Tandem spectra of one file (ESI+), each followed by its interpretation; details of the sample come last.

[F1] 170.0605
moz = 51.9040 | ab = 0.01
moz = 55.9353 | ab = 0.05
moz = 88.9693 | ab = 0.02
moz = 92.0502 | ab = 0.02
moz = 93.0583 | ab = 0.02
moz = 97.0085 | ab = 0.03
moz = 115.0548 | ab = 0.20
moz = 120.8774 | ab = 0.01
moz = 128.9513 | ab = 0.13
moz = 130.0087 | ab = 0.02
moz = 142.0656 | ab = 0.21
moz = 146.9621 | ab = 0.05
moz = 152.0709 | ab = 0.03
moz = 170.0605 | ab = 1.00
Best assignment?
Composition C11H8NO+; not identified further. Possibly formed in the source. RT 4.6 min.
Annotated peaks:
  115.0548 C9H7+ (loss of C2HNO)
  142.0656 C10H8N+ (loss of CO)
  170.0605 precursor

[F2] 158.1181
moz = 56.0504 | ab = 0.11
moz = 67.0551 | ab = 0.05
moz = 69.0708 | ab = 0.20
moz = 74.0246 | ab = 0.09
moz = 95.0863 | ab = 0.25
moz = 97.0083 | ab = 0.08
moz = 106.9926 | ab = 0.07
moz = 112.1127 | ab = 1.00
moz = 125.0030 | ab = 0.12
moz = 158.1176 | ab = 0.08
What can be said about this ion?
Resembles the [M+H-H2O]+ spectrum of 2-amino-3-hydroxynonanoic acid (CCCCCCC(O)C(N)C(=O)O, m/z 172.1332); the precursor differs by -CH2. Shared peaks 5, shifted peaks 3. That gives C8H16NO2+. The formula is firmer than the structure. RT 4.7 min.
Annotated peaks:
  56.0504 C3H6N+ (loss of C5H10O2)
  67.0551 C5H7+ (loss of C3H9NO2)
  69.0708 C5H9+ (loss of C3H7NO2)
  74.0246 C2H4NO2+ (loss of C6H12)
  95.0863 C7H11+ (loss of CH5NO2)
  112.1127 C7H14N+ (loss of CH2O2)
  158.1176 precursor

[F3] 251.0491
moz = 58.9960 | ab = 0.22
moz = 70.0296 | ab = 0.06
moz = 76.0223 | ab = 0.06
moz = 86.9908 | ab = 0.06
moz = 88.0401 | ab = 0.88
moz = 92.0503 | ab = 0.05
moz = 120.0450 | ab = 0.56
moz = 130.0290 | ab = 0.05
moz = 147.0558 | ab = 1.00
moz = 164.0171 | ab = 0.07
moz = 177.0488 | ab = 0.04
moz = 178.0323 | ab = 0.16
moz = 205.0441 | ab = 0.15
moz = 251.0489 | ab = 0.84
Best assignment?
Likely formula C11H10N2O3S ([M+H]+, ion C11H11N2O3S+). RT 4.8 min.
Ranked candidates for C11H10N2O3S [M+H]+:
  O=C(O)C1CSC2(N1)C(=O)Nc1ccccc12: 0.26
  O=C(O)C1CSC2Nc3ccccc3C(=O)N21 (in silico): 0.09
  none of these: 0.65
Annotated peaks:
  58.9960 C2H3S+ (loss of C9H8N2O3)
  70.0296 C3H4NO+ (loss of C8H7NO2S)
  76.0223 C2H6NS+ (loss of C9H5NO3)
  86.9908 C3H3OS+ (loss of C8H8N2O2)
  88.0401 C3H6NO2+ (loss of C8H5NOS)
  92.0503 C6H6N+ (loss of C5H5NO3S)
  120.0450 C7H6NO+ (loss of C4H5NO2S)
  147.0558 C8H7N2O+ (loss of C3H4O2S)
  164.0171 C8H6NOS+ (loss of C3H5NO2)
  177.0488 C9H9N2S+ (loss of C2H2O3)
  178.0323 C9H8NOS+ (loss of C2H3NO2)
  205.0441 C10H9N2OS+ (loss of CH2O2)
  251.0489 precursor

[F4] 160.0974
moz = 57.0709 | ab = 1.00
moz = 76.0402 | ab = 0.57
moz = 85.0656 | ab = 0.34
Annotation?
Likely formula C7H13NO3 ([M+H]+, ion C7H14NO3+). RT 4.8 min.
Ranked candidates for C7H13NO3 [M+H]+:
  Gly-C5:0, CCCCC(=O)NCC(=O)O: 0.21
  Isovalerylglycine, CC(C)CC(=O)NCC(=O)O: 0.08
  none of these: 0.71
Annotated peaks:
  57.0709 C4H9+ (loss of C3H5NO3)
  76.0402 C2H6NO2+ (loss of C5H8O)
  85.0656 C5H9O+ (loss of C2H5NO2)

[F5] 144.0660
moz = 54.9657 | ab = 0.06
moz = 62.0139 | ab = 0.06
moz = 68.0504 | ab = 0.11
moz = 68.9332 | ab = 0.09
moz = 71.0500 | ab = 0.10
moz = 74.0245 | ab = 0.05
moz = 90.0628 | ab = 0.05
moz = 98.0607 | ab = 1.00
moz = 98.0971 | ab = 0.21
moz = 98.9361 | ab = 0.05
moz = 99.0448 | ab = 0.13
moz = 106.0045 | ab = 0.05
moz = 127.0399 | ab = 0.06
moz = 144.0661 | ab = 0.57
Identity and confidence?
Composition C6H10NO3+; not identified further. Possibly formed in the source. RT 4.8 min.
Annotated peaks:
  68.0504 C4H6N+ (loss of C2H4O3)
  71.0500 C4H7O+ (loss of C2H3NO2)
  74.0245 C2H4NO2+ (loss of C4H6O)
  98.0607 C5H8NO+ (loss of CH2O2)
  99.0448 C5H7O2+ (loss of CH3NO)
  127.0399 C6H7O3+ (loss of NH3)
  144.0661 precursor

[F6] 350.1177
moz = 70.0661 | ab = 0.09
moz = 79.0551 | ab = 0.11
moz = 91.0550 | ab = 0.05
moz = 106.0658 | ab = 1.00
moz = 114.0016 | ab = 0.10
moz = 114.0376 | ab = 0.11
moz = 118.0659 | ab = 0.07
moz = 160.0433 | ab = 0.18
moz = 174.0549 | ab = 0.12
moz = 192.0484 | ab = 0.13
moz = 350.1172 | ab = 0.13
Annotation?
Level 2: Ampicillin | C16H19N3O4S | [M+H]+ | CC1(C)SC2C(N=C(O)C(N)c3ccccc3)C(=O)N2C1C(=O)O. RT 4.8 min.
Annotated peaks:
  70.0661 C4H8N+
  79.0551 C6H7+
  91.0550 C7H7+ benzyl/tropylium
  106.0658 C7H8N+
  114.0016 C4H4NOS+
  114.0376 C5H8NS+
  118.0659 C8H8N+
  160.0433 C6H10NO2S+ (loss of C10H10N2O2)
  192.0484 C10H10NOS+ (loss of C6H10N2O3)
  350.1172 precursor

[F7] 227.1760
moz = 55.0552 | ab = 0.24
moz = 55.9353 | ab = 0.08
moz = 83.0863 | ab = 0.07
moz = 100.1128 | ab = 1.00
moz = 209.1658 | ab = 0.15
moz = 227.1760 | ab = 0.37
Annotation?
Composition C12H23N2O2+; not identified further. RT 4.8 min.
Annotated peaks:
  55.0552 C4H7+ (loss of C8H16N2O2)
  83.0863 C6H11+ (loss of C6H12N2O2)
  100.1128 C6H14N+ (loss of C6H9NO2)
  209.1658 C12H21N2O+ (loss of H2O)
  227.1760 precursor

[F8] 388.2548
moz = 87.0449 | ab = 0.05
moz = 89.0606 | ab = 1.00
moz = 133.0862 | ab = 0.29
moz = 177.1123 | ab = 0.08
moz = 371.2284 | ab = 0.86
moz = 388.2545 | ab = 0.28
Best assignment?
Best structure, with high confidence: Octaethylene glycol, OCCOCCOCCOCCOCCOCCOCCOCCO (C16H34O9, [M+NH4]+). RT 4.8 min.
Ranked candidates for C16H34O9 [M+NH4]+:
  Octaethylene glycol, OCCOCCOCCOCCOCCOCCOCCOCCO: 0.92
  none of these: 0.08
Annotated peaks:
  87.0449 C4H7O2+
  89.0606 C4H9O2+
  133.0862 C6H13O3+
  177.1123 C8H17O4+
  371.2284 C16H35O9+ (loss of NH3)
  388.2545 precursor

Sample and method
Mass spectrometer: Q Exactive
Run type: pooled QC
Study: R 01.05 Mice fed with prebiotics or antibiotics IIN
